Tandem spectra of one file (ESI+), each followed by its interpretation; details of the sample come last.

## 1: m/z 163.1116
+++ (above 50% of base peak)	163.1115 [C11H15O+ (precursor)]
++ (10-50%)	79.0543 [C6H7+ (C5H8O lost)] / 93.0698 [C7H9+ (C4H6O lost)] / 107.0853 [C8H11+ (C3H4O lost)] / 119.0853 [C9H11+ (C2H4O lost)] / 135.1165 [C10H15+ (CO lost)] / 145.1009 [C11H13+ (H2O lost)]
+ (below 10%)	67.0545 [C5H7+ (C6H8O lost)] / 81.0699 [C6H9+ (C5H6O lost)] / 91.0541 [C7H7+ (C4H8O lost)] / 97.0645 [C6H9O+ (C5H6 lost)] / 105.0698 [C8H9+ (C3H6O lost)] / 117.0697 [C9H9+ (C2H6O lost)] / 120.0886 / 121.0642 [C8H9O+ (C3H6 lost)] / 121.1010 [C9H13+ (C2H2O lost)] / 135.0809 / 136.1199
Ion formula C11H15O+; adduct and structure open. Confidence 1.00. Observed at 2.7 min.

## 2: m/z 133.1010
+++ (above 50% of base peak)	105.0697 [C8H9+ (C2H4 lost)] / 133.1009 [C10H13+ (precursor)]
++ (10-50%)	91.0541 [C7H7+ (C3H6 lost)]
+ (below 10%)	55.0546 [C4H7+ (C6H6 lost)] / 74.0237 / 79.0543 / 86.0965 / 106.0731 / 131.0854
Ion formula C10H13+; adduct and structure open. Confidence 1.00. Observed at 2.6 min.

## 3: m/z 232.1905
+++ (above 50% of base peak)	232.1903 [C12H26NO3+ (precursor)]
++ (10-50%)	55.0547 [C4H7+] / 72.0809 [C4H10N+] / 84.0806 [C5H10N+] / 86.0964 [C5H12N+] / 101.0597 [C5H9O2+] / 112.0754 [C6H10NO+] / 196.1695 [C12H22NO+ (2 H2O lost)] / 214.1800 [C12H24NO2+ (H2O lost)]
+ (below 10%)	91.0544 [C7H7+] / 95.0844 / 97.1010 [C7H13+] / 100.0752 [C5H10NO+] / 105.0695 [C8H9+] / 114.1276 [C7H16N+] / 130.0648 / 130.0863 [C6H12NO2+] / 169.1008 / 173.0967 / 174.1276 / 214.0449 / 215.1066
Ion C12H26NO3+, likely [M+H]+ of C12H25NO3; structure open. Confidence 0.96. Observed at 2.7 min.

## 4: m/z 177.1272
+++ (above 50% of base peak)	177.1270 [C12H17O+ (precursor)]
++ (10-50%)	91.0540 [C7H7+ (C5H10O lost)] / 93.0698 [C7H9+ (C5H8O lost)] / 105.0696 [C8H9+ (C4H8O lost)] / 107.0854 [C8H11+ (C4H6O lost)] / 117.0696 [C9H9+ (C3H8O lost)] / 131.0851 [C10H11+ (C2H6O lost)] / 133.1009 [C10H13+ (C2H4O lost)] / 135.1164 [C10H15+ (C2H2O lost)] / 149.1321 [C11H17+ (CO lost)] / 159.0806 / 159.1166 [C12H15+ (H2O lost)]
+ (below 10%)	67.0544 [C5H7+] / 79.0543 [C6H7+ (C6H10O lost)] / 81.0698 [C6H9+ (C6H8O lost)] / 107.0488 [C7H7O+ (C5H10 lost)] / 119.0487 [C8H7O+ (C4H10 lost)] / 119.0852 [C9H11+ (C3H6O lost)] / 121.1010 [C9H13+ (C3H4O lost)] / 133.0645 [C9H9O+ (C3H8 lost)] / 135.0803 [C9H11O+ (C3H6 lost)] / 149.0959 [C10H13O+ (C2H4 lost)]
Ion formula C12H17O+; adduct and structure open. Confidence 1.00. Observed at 2.7 min.

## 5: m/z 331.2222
+++ (above 50% of base peak)	271.2007 [C14H27N2O3+ (C2H4O2 lost)]
++ (10-50%)	84.0808 [C5H10N+] / 86.0965 [C5H12N+] / 166.1594 [C11H20N+] / 173.1282 [C8H17N2O2+] / 190.0491 / 331.2234 [C16H31N2O5+ (precursor)]
+ (below 10%)	70.0653 [C4H8N+] / 120.0809 / 128.1064 [C7H14NO+] / 130.0862 [C6H12NO2+] / 140.0704 / 201.1231 / 229.1910 [C12H25N2O2+] / 272.2082
Tentative composition C16H31N2O5+. Likely class: Carboxylic acids and derivatives. Confidence 0.69. Observed at 2.6 min.

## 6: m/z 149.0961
+++ (above 50% of base peak)	149.0959 [C10H13O+ (precursor)]
++ (10-50%)	79.0541 [C6H7+ (C4H6O lost)] / 81.0699 [C6H9+ (C4H4O lost)] / 84.0446 / 89.9397 / 93.0697 [C7H9+ (C3H4O lost)] / 105.0698 [C8H9+ (C2H4O lost)] / 107.0490 [C7H7O+ (C3H6 lost)] / 107.0855 [C8H11+ (C2H2O lost)] / 107.9503 / 121.0646 [C8H9O+ (C2H4 lost)] / 121.1008 [C9H13+ (CO lost)] / 125.9608 / 130.0286 / 130.9661
+ (below 10%)	55.0183 [C3H3O+ (C7H10 lost)] / 71.9294 / 91.0541 [C7H7+ (C3H6O lost)] / 104.0527 / 121.0285 / 122.0193 / 131.0855 [C10H11+ (H2O lost)]
Ion formula C10H13O+; adduct and structure open. Confidence 1.00. Observed at 2.6 min.
Ranked candidates for C10H14O2 [M+H-H2O]+: 4-cyclohexa-1,5-dien-1-ylbutanoic acid, O=C(O)CCCC1=CCCC=C1: 4%; none of these: 96%

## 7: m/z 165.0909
+++ (above 50% of base peak)	119.0854 [C9H11+ (CH2O2 lost)]
++ (10-50%)	91.0541 [C7H7+ (C3H6O2 lost)] / 137.0960 [C9H13O+ (CO lost)] / 142.9670 / 165.0905 [C10H13O2+ (precursor)]
+ (below 10%)	67.0547 / 93.0700 / 95.0858 / 105.0700 / 109.1013 / 120.0809 / 120.0892 / 147.0803 [C10H11O+ (H2O lost)]
Ion formula C10H13O2+; adduct and structure open. Confidence 1.00. Observed at 2.7 min.

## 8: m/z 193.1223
+++ (above 50% of base peak)	133.1010 [C10H13+ (C2H4O2 lost)]
++ (10-50%)	105.0698 [C8H9+ (C4H8O2 lost)] / 135.0438 [C8H7O2+ (C4H10 lost)] / 147.1165 [C11H15+ (CH2O2 lost)] / 175.1116 [C12H15O+ (H2O lost)] / 193.1220 [C12H17O2+ (precursor)]
+ (below 10%)	58.0655 / 91.0540 [C7H7+] / 119.0851 [C9H11+ (C3H6O2 lost)] / 131.0851 [C10H11+ (C2H6O2 lost)] / 134.1040 / 146.0601 / 151.1114 / 157.1007
Ion formula C12H17O2+; adduct and structure open. Confidence 1.00. Observed at 2.6 min.

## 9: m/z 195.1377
+++ (above 50% of base peak)	135.1166 [C10H15+ (C2H4O2 lost)]
++ (10-50%)	67.0545 [C5H7+] / 79.0543 [C6H7+] / 81.0702 [C6H9+] / 93.0698 [C7H9+] / 107.0854 [C8H11+ (C4H8O2 lost)] / 121.1009 [C9H13+ (C3H6O2 lost)] / 131.0853 [C10H11+ (C2H8O2 lost)] / 135.0439 / 149.0960 [C10H13O+ (C2H6O lost)] / 149.1319 [C11H17+ (CH2O2 lost)] / 177.1275 [C12H17O+ (H2O lost)] / 195.1385 [C12H19O2+ (precursor)]
+ (below 10%)	58.0657 / 69.0703 [C5H9+] / 83.0495 [C5H7O+] / 113.9639 / 125.0598 [C7H9O2+ (C5H10 lost)] / 133.1015 [C10H13+ (C2H6O2 lost)] / 136.0478 / 151.1121 [C10H15O+ (C2H4O lost)] / 167.1071 [C10H15O2+ (C2H4 lost)]
Ion formula C12H19O2+; adduct and structure open. Confidence 1.00. Observed at 2.7 min.

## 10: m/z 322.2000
+++ (above 50% of base peak)	322.2009 [C18H28NO4+ (precursor)]
++ (10-50%)	101.0596 [C5H9O2+] / 204.1381 [C13H18NO+] / 222.1486 [C13H20NO2+]
+ (below 10%)	55.0547 [C4H7+] / 83.0489 [C5H7O+] / 84.0807 / 176.1434 [C12H18N+] / 205.1361 / 223.1464
Ion formula C18H28NO4+; adduct and structure open. Confidence 1.00. Observed at 2.8 min.

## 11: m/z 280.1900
+++ (above 50% of base peak)	280.1902 [C16H26NO3+ (precursor)]
++ (10-50%)	180.1382 [C11H18NO+]
+ (below 10%)	55.0546 [C4H7+] / 70.0653 [C4H8N+] / 71.0690 / 83.0493 [C5H7O+] / 84.0806 [C5H10N+] / 88.0754 [C4H10NO+] / 91.0534 [C7H7+] / 101.0596 [C5H9O2+] / 120.0808 [C8H10N+] / 122.0989 / 130.0869 [C6H12NO2+] / 149.0237 [C8H5O3+] / 166.0861 [C9H12NO2+] / 188.1044
Ion formula C16H26NO3+; adduct and structure open. Confidence 0.99. Observed at 2.7 min.

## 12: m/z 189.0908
+++ (above 50% of base peak)	161.0959 [C11H13O+ (CO lost)] / 162.0546 / 189.0905 [C12H13O2+ (precursor)]
++ (10-50%)	91.0540 [C7H7+ (C5H6O2 lost)] / 105.0696 [C8H9+ (C4H4O2 lost)] / 117.0698 [C9H9+ (C3H4O2 lost)] / 133.0643 [C9H9O+ (C3H4O lost)] / 133.1010 [C10H13+ (C2O2 lost)] / 143.0854 [C11H11+ (CH2O2 lost)] / 147.0798 [C10H11O+ (C2H2O lost)]
+ (below 10%)	67.0543 [C5H7+] / 119.0853 [C9H11+ (C3H2O2 lost)] / 128.0621 / 145.1008 [C11H13+ (CO2 lost)] / 146.0595 / 148.0387 / 162.0992 / 171.0801 [C12H11O+ (H2O lost)]
Ion formula C12H13O2+; adduct and structure open. Confidence 1.00. Observed at 2.7 min.
Ranked candidates for C12H14O3 [M+H-H2O]+: 7-(5-oxocyclopenten-1-yl)hept-5-ynoic acid, O=C(O)CCCC#CCC1=CCCC1=O: 7%; 9-butylidene-8,10-dioxatricyclo[4.3.1.01,6]dec-4-en-7-one, CCCC=C1OC(=O)C23C=CCCC12O3: 3%; none of these: 90%

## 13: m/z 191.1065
+++ (above 50% of base peak)	131.0853 [C10H11+ (C2H4O2 lost)] / 145.1010 [C11H13+ (CH2O2 lost)] / 163.1115 [C11H15O+ (CO lost)] / 191.1062 [C12H15O2+ (precursor)]
++ (10-50%)	67.0545 [C5H7+] / 79.0542 [C6H7+] / 91.0541 [C7H7+] / 93.0697 [C7H9+ (C5H6O2 lost)] / 107.0854 [C8H11+ (C4H4O2 lost)] / 119.0853 [C9H11+ (C3H4O2 lost)] / 121.1010 [C9H13+ (C3H2O2 lost)] / 135.1166 [C10H15+ (C2O2 lost)] / 147.0802 [C10H11O+ (C2H4O lost)] / 149.0959 [C10H13O+ (C2H2O lost)] / 173.0958 [C12H13O+ (H2O lost)]
+ (below 10%)	105.0696 [C8H9+ (C4H6O2 lost)] / 107.0487 [C7H7O+ (C5H8O lost)] / 117.0696 [C9H9+ (C3H6O2 lost)] / 129.0698 [C10H9+ (C2H6O2 lost)] / 132.0884 / 155.0855 [C12H11+ (2 H2O lost)] / 164.1149
Ion formula C12H15O2+; adduct and structure open. Confidence 1.00. Observed at 2.7 min.

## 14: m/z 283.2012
+++ (above 50% of base peak)	82.0652 [C5H8N+] / 84.0808 [C5H10N+] / 237.1960 [C14H25N2O+ (CH2O2 lost)]
++ (10-50%)	98.0599 [C5H8NO+] / 130.0860 [C6H12NO2+] / 173.0959 [C12H13O+] / 219.1856 [C14H23N2+ (CH2O2 + H2O lost)] / 283.2004 [C15H27N2O3+ (precursor)]
+ (below 10%)	147.0800 [C10H11O+] / 154.1225 [C9H16NO+] / 156.1380 [C9H18NO+] / 202.1582 [C14H20N+ (CH7NO3 lost)]
Ion formula C15H27N2O3+; adduct and structure open. Likely class: Carboxylic acids and derivatives. Confidence 0.96. Observed at 2.6 min.

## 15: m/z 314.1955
+++ (above 50% of base peak)	128.0703 [C6H10NO2+]
++ (10-50%)	100.0755 [C5H10NO+]
+ (below 10%)	268.1909 [C15H26NO3+ (CH2O2 lost)] / 314.1947 [C16H28NO5+ (precursor)]
Ion formula C16H28NO5+; adduct and structure open. Confidence 0.99. Observed at 2.7 min.

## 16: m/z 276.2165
+++ (above 50% of base peak)	258.2057 [C14H28NO3+ (H2O lost)] / 276.2162 [C14H30NO4+ (precursor)]
++ (10-50%)	81.0699 [C6H9+] / 101.0595 [C5H9O2+] / 141.1270 [C9H17O+] / 174.1123 [C8H16NO3+]
+ (below 10%)	55.0546 [C4H7+] / 67.0544 [C5H7+] / 69.0700 [C5H9+] / 71.0492 [C4H7O+] / 95.0854 [C7H11+] / 100.0755 [C5H10NO+] / 118.0860 [C5H12NO2+] / 123.1165 [C9H15+] / 138.0912 [C8H12NO+] / 140.1433 [C9H18N+] / 156.1014 / 158.1537 [C9H20NO+] / 228.1956 [C13H26NO2+ (CH4O2 lost)] / 230.1751 [C12H24NO3+ (C2H6O lost)] / 240.1954 [C14H26NO2+ (2 H2O lost)] / 259.2090
Ion C14H30NO4+, likely [M+H]+ of C14H29NO4; structure open. Confidence 0.96. Observed at 2.7 min.

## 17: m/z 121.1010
+++ (above 50% of base peak)	79.0543 [C6H7+ (C3H6 lost)] / 93.0697 [C7H9+ (C2H4 lost)] / 121.1010 [C9H13+ (precursor)]
++ (10-50%)	67.0545 [C5H7+ (C4H6 lost)]
+ (below 10%)	55.0547 [C4H7+ (C5H6 lost)] / 80.0576 / 91.0541 [C7H7+ (C2H6 lost)] / 94.0730 / 105.0698
Ion formula C9H13+; adduct and structure open. Confidence 1.00. Observed at 2.7 min.

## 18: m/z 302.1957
+++ (above 50% of base peak)	112.0755 [C6H10NO+] / 302.1953 [C15H28NO5+ (precursor)]
++ (10-50%)	100.0755 [C5H10NO+] / 101.0596 [C5H9O2+] / 140.0703 [C7H10NO2+] / 184.1329 [C10H18NO2+] / 266.1745 [C15H24NO3+ (2 H2O lost)]
+ (below 10%)	55.0547 [C4H7+] / 81.0698 [C6H9+] / 83.0491 [C5H7O+] / 84.0807 [C5H10N+] / 93.0697 [C7H9+] / 121.1008 [C9H13+] / 149.0959 [C10H13O+] / 166.1224 [C10H16NO+] / 168.1014 / 202.1432 [C10H20NO3+] / 220.1694 / 238.1796 [C14H24NO2+ (CH2O2 + H2O lost)] / 248.1638 / 267.1782 / 284.1851
Ion C15H28NO5+, likely [M+H]+ of C15H27NO5; structure open. Confidence 0.92. Observed at 2.6 min.

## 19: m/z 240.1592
+++ (above 50% of base peak)	76.0394 [C2H6NO2+] / 123.1166 [C9H15+] / 240.1577 [C13H22NO3+ (precursor)]
++ (10-50%)	69.0703 [C5H9+] / 81.0701 [C6H9+] / 95.0857 [C7H11+] / 109.0648 [C7H9O+] / 137.1321 [C10H17+] / 165.1278 [C11H17O+ (C2H5NO2 lost)] / 172.0967 [C8H14NO3+ (C5H8 lost)] / 184.0972 [C9H14NO3+ (C4H8 lost)] / 194.1542 [C12H20NO+ (CH2O2 lost)]
+ (below 10%)	97.0649 [C6H9O+] / 121.1013 [C9H13+] / 123.0803 [C8H11O+] / 125.1075 / 138.0915 [C8H12NO+] / 147.0797 [C10H11O+ (C3H11NO2 lost)] / 147.1170 [C11H15+ (C2H7NO3 lost)] / 181.0982 / 191.9577 / 222.1494 [C13H20NO2+ (H2O lost)]
Ion C13H22NO3+, likely [M+H]+ of C13H21NO3; structure open. Likely class: Carboxylic acids and derivatives. Confidence 0.74. Observed at 2.8 min.
Ranked candidates for C13H21NO3 [M+H]+: CC(C)=CCCC(C)=CCC(=O)NCC(=O)O (in silico): 10%; C=C(C)C(CC=C(C)C)CC(=O)NCC(=O)O (in silico): 4%; none of these: 86%

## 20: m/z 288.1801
+++ (above 50% of base peak)	128.0704 [C6H10NO2+] / 156.0652 [C7H10NO3+] / 174.0757 [C7H12NO4+]
++ (10-50%)	288.1774 [C14H26NO5+ (precursor)]
+ (below 10%)	84.0808 [C5H10N+] / 101.0597 [C5H9O2+] / 140.0708 / 242.1740
Ion C14H26NO5+, likely [M+H]+ of C14H25NO5; structure open. Confidence 0.90. Observed at 2.7 min.

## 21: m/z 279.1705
+++ (above 50% of base peak)	120.0806 [C8H10N+]
++ (10-50%)	86.0964 [C5H12N+]
+ (below 10%)	121.0842 / 136.0616 / 166.0860
[M+H]+ of H-Phe-Leu-OH (C15H22N2O3); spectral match. C(c1ccccc1)C(N)C(=O)NC(CC(C)C)C(=O)O Could also be Phenylalanylisoleucine (CCC(C)C(NC(=O)C(N)Cc1ccccc1)C(=O)O). Observed at 2.7 min.

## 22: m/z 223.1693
+++ (above 50% of base peak)	95.0854 [C7H11+]
++ (10-50%)	67.0544 [C5H7+] / 81.0699 [C6H9+] / 93.0696 [C7H9+] / 107.0854 [C8H11+] / 109.1010 [C8H13+] / 121.1009 [C9H13+] / 123.1165 [C9H15+] / 163.1479 [C12H19+ (C2H4O2 lost)] / 205.1583 [C14H21O+ (H2O lost)] / 223.1687 [C14H23O2+ (precursor)]
+ (below 10%)	69.0701 [C5H9+] / 83.0856 [C6H11+] / 85.0648 / 96.0889 / 119.0853 / 135.1165 / 145.1011 / 161.1325 [C12H17+ (C2H6O2 lost)] / 177.1634 [C13H21+ (CH2O2 lost)] / 187.1475 [C14H19+ (2 H2O lost)]
Ion formula C14H23O2+; adduct and structure open. Confidence 1.00. Observed at 2.6 min.

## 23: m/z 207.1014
+++ (above 50% of base peak)	119.0854 [C9H11+ (C3H4O3 lost)] / 161.0958 [C11H13O+ (CH2O2 lost)] / 207.1010 [C12H15O3+ (precursor)]
++ (10-50%)	79.0543 [C6H7+] / 91.0540 [C7H7+] / 93.0696 [C7H9+] / 105.0696 [C8H9+] / 117.0694 [C9H9+ (C3H6O3 lost)] / 125.0594 / 133.1009 [C10H13+ (C2H2O3 lost)] / 143.0851 [C11H11+ (CH2O2 + H2O lost)] / 147.0805 [C10H11O+ (C2H4O2 lost)] / 163.1118 [C11H15O+ (CO2 lost)] / 179.1060 [C11H15O2+ (CO lost)] / 189.0904 [C12H13O2+ (H2O lost)]
+ (below 10%)	67.0544 [C5H7+] / 83.0491 [C5H7O+] / 107.0491 [C7H7O+] / 128.0620 / 129.0696 [C10H9+ (C2H6O3 lost)] / 147.1162 / 162.0993
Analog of 2-Methyl-3-methoxy-4-phenylbutyric acid (COC(Cc1ccccc1)C(C)C(=O)O); mass difference -2.0157, -H2. That gives C12H14O3 ([M+H]+). The formula is firmer than the structure. Observed at 2.7 min.

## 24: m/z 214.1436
+++ (above 50% of base peak)	196.1329 [C11H18NO2+ (H2O lost)] / 214.1435 [C11H20NO3+ (precursor)]
++ (10-50%)	70.0653 [C4H8N+] / 124.1119 [C8H14N+ (C3H6O3 lost)]
+ (below 10%)	62.0603 [C2H8NO+] / 79.0543 [C6H7+] / 86.0963 / 168.1377 / 170.1175 [C9H16NO2+ (C2H4O lost)] / 197.1366
Ion formula C11H20NO3+; adduct and structure open. Confidence 0.99. Observed at 2.6 min.

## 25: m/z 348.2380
+++ (above 50% of base peak)	348.2379 [C17H34NO6+ (precursor)]
++ (10-50%)	101.0595 [C5H9O2+] / 174.1121 [C8H16NO3+] / 330.2271 [C17H32NO5+ (H2O lost)]
+ (below 10%)	55.0546 [C4H7+] / 67.0543 [C5H7+] / 70.0654 [C4H8N+] / 81.0699 [C6H9+] / 84.0806 [C5H10N+] / 86.0963 [C5H12N+] / 100.0754 [C5H10NO+] / 118.0859 [C5H12NO2+] / 138.0910 [C8H12NO+] / 156.1019 [C8H14NO2+] / 177.1265 [C12H17O+] / 195.1378 / 212.1638 [C12H22NO2+] / 249.1241 / 294.2051 [C17H28NO3+ (3 H2O lost)] / 312.2157 [C17H30NO4+ (2 H2O lost)] / 313.2165 / 331.2293
Ion C17H34NO6+, likely [M+H]+ of C17H33NO6; structure open. Likely class: Fatty Acyls. Confidence 0.84. Observed at 2.7 min.

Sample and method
Organism: Mus musculus
MS platform: Q Exactive
Preparation in this study: Stool extracted with methanol-water (1:1); LC-MS/MS on Q Exactive, C18 reverse phase column, positive mode, sulfa drug internal standards.
Sample metadata: treatment: MV; extract: methanol-water (1:1); time: necropsy; sleep: ad libitum; method: C18 reverse phase, positive mode, Q Exactive; material: stool; strain: C57BL/6N; latitude and longitude as deposited: 42.06 N, 87.67 W
Dataset: ONR Primary - Stool
